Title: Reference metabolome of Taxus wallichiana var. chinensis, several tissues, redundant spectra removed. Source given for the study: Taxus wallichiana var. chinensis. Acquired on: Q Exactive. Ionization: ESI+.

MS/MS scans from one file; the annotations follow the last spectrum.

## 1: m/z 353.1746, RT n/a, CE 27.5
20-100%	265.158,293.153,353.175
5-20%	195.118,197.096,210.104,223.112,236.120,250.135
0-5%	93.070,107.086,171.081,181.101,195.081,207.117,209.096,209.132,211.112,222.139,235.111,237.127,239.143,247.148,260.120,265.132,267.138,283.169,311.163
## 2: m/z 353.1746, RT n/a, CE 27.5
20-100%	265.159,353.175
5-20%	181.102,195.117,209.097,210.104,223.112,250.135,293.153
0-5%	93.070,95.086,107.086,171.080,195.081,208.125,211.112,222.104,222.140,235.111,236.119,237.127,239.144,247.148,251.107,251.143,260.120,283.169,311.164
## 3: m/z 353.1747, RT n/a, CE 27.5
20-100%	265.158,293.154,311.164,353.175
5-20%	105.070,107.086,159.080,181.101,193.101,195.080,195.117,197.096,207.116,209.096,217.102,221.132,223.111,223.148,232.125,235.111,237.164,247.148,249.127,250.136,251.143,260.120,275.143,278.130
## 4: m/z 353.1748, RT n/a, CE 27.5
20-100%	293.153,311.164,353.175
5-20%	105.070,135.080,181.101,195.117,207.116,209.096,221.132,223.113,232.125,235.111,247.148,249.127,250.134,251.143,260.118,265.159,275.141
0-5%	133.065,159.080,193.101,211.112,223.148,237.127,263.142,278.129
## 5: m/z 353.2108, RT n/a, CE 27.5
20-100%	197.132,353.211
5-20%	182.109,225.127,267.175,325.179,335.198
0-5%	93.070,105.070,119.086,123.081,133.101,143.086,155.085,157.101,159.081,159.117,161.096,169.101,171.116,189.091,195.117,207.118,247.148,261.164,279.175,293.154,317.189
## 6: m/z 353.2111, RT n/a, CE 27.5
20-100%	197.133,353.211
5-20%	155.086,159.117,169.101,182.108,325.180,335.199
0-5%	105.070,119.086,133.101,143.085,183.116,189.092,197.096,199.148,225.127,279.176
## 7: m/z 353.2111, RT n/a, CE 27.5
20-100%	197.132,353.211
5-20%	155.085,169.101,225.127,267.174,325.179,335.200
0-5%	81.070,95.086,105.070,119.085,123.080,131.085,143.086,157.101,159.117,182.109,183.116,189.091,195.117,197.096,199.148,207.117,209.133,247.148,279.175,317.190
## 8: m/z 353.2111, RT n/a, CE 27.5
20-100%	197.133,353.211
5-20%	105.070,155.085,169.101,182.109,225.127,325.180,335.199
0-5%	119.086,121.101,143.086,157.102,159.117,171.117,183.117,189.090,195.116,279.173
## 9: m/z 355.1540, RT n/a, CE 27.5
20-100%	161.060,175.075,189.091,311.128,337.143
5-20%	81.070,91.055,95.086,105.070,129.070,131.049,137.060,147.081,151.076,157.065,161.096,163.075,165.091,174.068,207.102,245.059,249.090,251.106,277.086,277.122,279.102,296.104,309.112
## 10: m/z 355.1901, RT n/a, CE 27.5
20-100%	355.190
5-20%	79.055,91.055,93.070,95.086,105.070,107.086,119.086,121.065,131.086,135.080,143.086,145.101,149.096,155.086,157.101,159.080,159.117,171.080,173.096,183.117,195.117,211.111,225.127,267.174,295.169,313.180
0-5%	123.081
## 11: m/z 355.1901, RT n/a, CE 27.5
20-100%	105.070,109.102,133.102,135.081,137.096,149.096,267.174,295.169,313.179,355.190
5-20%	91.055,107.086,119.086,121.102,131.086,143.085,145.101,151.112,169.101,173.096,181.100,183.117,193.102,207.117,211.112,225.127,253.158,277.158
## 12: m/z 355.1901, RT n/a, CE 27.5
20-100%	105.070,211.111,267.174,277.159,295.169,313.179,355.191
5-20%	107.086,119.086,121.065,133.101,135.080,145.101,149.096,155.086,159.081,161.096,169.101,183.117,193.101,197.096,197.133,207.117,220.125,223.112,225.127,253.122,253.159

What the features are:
1 (353.1746): Composition C22H25O4+; not identified further. Estimated probability 1.00.
Annotated peaks: 353.175 C22H25O4+ (precursor); 293.153 C20H21O2+; 283.169 C19H23O2+; 267.138 C18H19O2+; 265.158 C19H21O+; 260.120 C19H16O+•; 250.135 C18H18O+•; 247.148 C19H19+; 239.143 C17H19O+; 237.127 C17H17O+; 236.120 C17H16O+•; 235.111 C17H15O+; 223.112 C16H15O+; 211.112 C15H15O+; 210.104 C15H14O+•; 209.132 C16H17+; 209.096 C15H13O+; 207.117 C16H15+; 197.096 C14H13O+; 195.118 C15H15+; 195.081 C14H11O+; 181.101 C14H13+; 171.081 C12H11O+; 107.086 C8H11+; 93.070 C7H9+
2 (353.1746): Composition C22H25O4+; not identified further. Estimated probability 1.00.
Annotated peaks: 353.175 C22H25O4+ (precursor); 311.164 C20H23O3+; 293.153 C20H21O2+; 283.169 C19H23O2+; 265.159 C19H21O+; 260.120 C19H16O+•; 251.143 C18H19O+; 251.107 C17H15O2+; 250.135 C18H18O+•; 247.148 C19H19+; 239.144 C17H19O+; 237.127 C17H17O+; 236.119 C17H16O+•; 235.111 C17H15O+; 223.112 C16H15O+; 222.140 C17H18+•; 222.104 C16H14O+•; 211.112 C15H15O+; 210.104 C15H14O+•; 209.097 C15H13O+; 208.125 C16H16+•; 195.117 C15H15+; 195.081 C14H11O+; 181.102 C14H13+; 171.080 C12H11O+; 107.086 C8H11+; 95.086 C7H11+; 93.070 C7H9+
3 (353.1747): Composition C22H25O4+; not identified further.
Annotated peaks: 353.175 C22H25O4+ (precursor); 311.164 C20H23O3+; 293.154 C20H21O2+; 278.130 C19H18O2+•; 275.143 C20H19O+; 265.158 C19H21O+; 260.120 C19H16O+•; 251.143 C18H19O+; 250.136 C18H18O+•; 249.127 C18H17O+; 247.148 C19H19+; 237.164 C18H21+; 235.111 C17H15O+; 232.125 C18H16+•; 223.148 C17H19+; 223.111 C16H15O+; 221.132 C17H17+; 217.102 C17H13+; 209.096 C15H13O+; 207.116 C16H15+; 197.096 C14H13O+; 195.117 C15H15+; 195.080 C14H11O+; 193.101 C15H13+; 181.101 C14H13+; 159.080 C11H11O+; 107.086 C8H11+; 105.070 C8H9+
4 (353.1748): Composition C22H25O4+; not identified further.
Annotated peaks: 353.175 C22H25O4+ (precursor); 311.164 C20H23O3+; 293.153 C20H21O2+; 265.159 C19H21O+; 251.143 C18H19O+; 249.127 C18H17O+; 247.148 C19H19+; 237.127 C17H17O+; 235.111 C17H15O+; 232.125 C18H16+•; 223.148 C17H19+; 221.132 C17H17+; 211.112 C15H15O+; 209.096 C15H13O+; 207.116 C16H15+; 195.117 C15H15+; 193.101 C15H13+; 181.101 C14H13+; 159.080 C11H11O+; 135.080 C9H11O+; 133.065 C9H9O+; 105.070 C8H9+
5 (353.2108): Composition C23H29O3+; not identified further. Estimated probability 0.99.
Annotated peaks: 353.211 C23H29O3+ (precursor); 325.179 C21H25O3+; 279.175 C20H23O+; 267.175 C19H23O+; 225.127 C16H17O+; 207.118 C16H15+; 197.132 C15H17+; 195.117 C15H15+; 169.101 C13H13+; 161.096 C11H13O+; 159.117 C12H15+; 155.085 C12H11+; 143.086 C11H11+; 123.081 C8H11O+; 119.086 C9H11+; 105.070 C8H9+; 93.070 C7H9+
6 (353.2111): Composition C23H29O3+; not identified further. Estimated probability 0.99.
Annotated peaks: 353.211 C23H29O3+ (precursor); 325.180 C21H25O3+; 225.127 C16H17O+; 199.148 C15H19+; 197.133 C15H17+; 197.096 C14H13O+; 169.101 C13H13+; 159.117 C12H15+; 155.086 C12H11+; 119.086 C9H11+; 105.070 C8H9+
7 (353.2111): Composition C23H29O3+; not identified further. Estimated probability 0.99.
Annotated peaks: 353.211 C23H29O3+ (precursor); 335.200 C23H27O2+; 317.190 C23H25O+; 279.175 C20H23O+; 267.174 C19H23O+; 247.148 C19H19+; 225.127 C16H17O+; 207.117 C16H15+; 197.132 C15H17+; 197.096 C14H13O+; 195.117 C15H15+; 189.091 C12H13O2+; 183.116 C14H15+; 169.101 C13H13+; 159.117 C12H15+; 157.101 C12H13+; 155.085 C12H11+; 131.085 C10H11+; 123.080 C8H11O+; 119.085 C9H11+; 105.070 C8H9+; 95.086 C7H11+; 81.070 C6H9+
8 (353.2111): Composition C23H29O3+; not identified further.
Annotated peaks: 353.211 C23H29O3+ (precursor); 325.180 C21H25O3+; 225.127 C16H17O+; 197.133 C15H17+; 169.101 C13H13+; 155.085 C12H11+; 143.086 C11H11+; 105.070 C8H9+
9 (355.1540): Composition C21H23O5+; not identified further.
Annotated peaks: 337.143 C21H21O4+; 311.128 C19H19O4+; 309.112 C19H17O4+; 279.102 C18H15O3+; 277.122 C19H17O2+; 277.086 C18H13O3+; 251.106 C17H15O2+; 207.102 C12H15O3+; 189.091 C12H13O2+; 175.075 C11H11O2+; 165.091 C10H13O2+; 163.075 C10H11O2+; 161.096 C11H13O+; 161.060 C10H9O2+; 157.065 C11H9O+; 151.076 C9H11O2+; 147.081 C10H11O+; 137.060 C8H9O2+; 131.049 C9H7O+; 129.070 C10H9+; 105.070 C8H9+; 95.086 C7H11+; 91.055 C7H7+; 81.070 C6H9+
10 (355.1901): Composition C22H27O4+; not identified further. Estimated probability 1.00.
Annotated peaks: 355.190 C22H27O4+ (precursor); 313.180 C20H25O3+; 295.169 C20H23O2+; 267.174 C19H23O+; 225.127 C16H17O+; 211.111 C15H15O+; 195.117 C15H15+; 183.117 C14H15+; 173.096 C12H13O+; 171.080 C12H11O+; 159.117 C12H15+; 159.080 C11H11O+; 157.101 C12H13+; 155.086 C12H11+; 149.096 C10H13O+; 145.101 C11H13+; 143.086 C11H11+; 135.080 C9H11O+; 131.086 C10H11+; 123.081 C8H11O+; 121.065 C8H9O+; 119.086 C9H11+; 107.086 C8H11+; 105.070 C8H9+; 95.086 C7H11+; 93.070 C7H9+; 91.055 C7H7+; 79.055 C6H7+
11 (355.1901): Composition C22H27O4+; not identified further. Estimated probability 1.00.
Annotated peaks: 355.190 C22H27O4+ (precursor); 313.179 C20H25O3+; 295.169 C20H23O2+; 277.158 C20H21O+; 267.174 C19H23O+; 253.158 C18H21O+; 225.127 C16H17O+; 211.112 C15H15O+; 207.117 C16H15+; 193.102 C15H13+; 183.117 C14H15+; 181.100 C14H13+; 173.096 C12H13O+; 169.101 C13H13+; 151.112 C10H15O+; 149.096 C10H13O+; 145.101 C11H13+; 143.085 C11H11+; 137.096 C9H13O+; 135.081 C9H11O+; 133.102 C10H13+; 131.086 C10H11+; 121.102 C9H13+; 119.086 C9H11+; 109.102 C8H13+; 107.086 C8H11+; 105.070 C8H9+; 91.055 C7H7+
12 (355.1901): Composition C22H27O4+; not identified further.
Annotated peaks: 355.191 C22H27O4+ (precursor); 313.179 C20H25O3+; 295.169 C20H23O2+; 277.159 C20H21O+; 267.174 C19H23O+; 253.159 C18H21O+; 253.122 C17H17O2+; 225.127 C16H17O+; 223.112 C16H15O+; 220.125 C17H16+•; 211.111 C15H15O+; 207.117 C16H15+; 197.133 C15H17+; 197.096 C14H13O+; 193.101 C15H13+; 183.117 C14H15+; 169.101 C13H13+; 161.096 C11H13O+; 159.081 C11H11O+; 155.086 C12H11+; 149.096 C10H13O+; 145.101 C11H13+; 135.080 C9H11O+; 133.101 C10H13+; 121.065 C8H9O+; 119.086 C9H11+; 107.086 C8H11+; 105.070 C8H9+
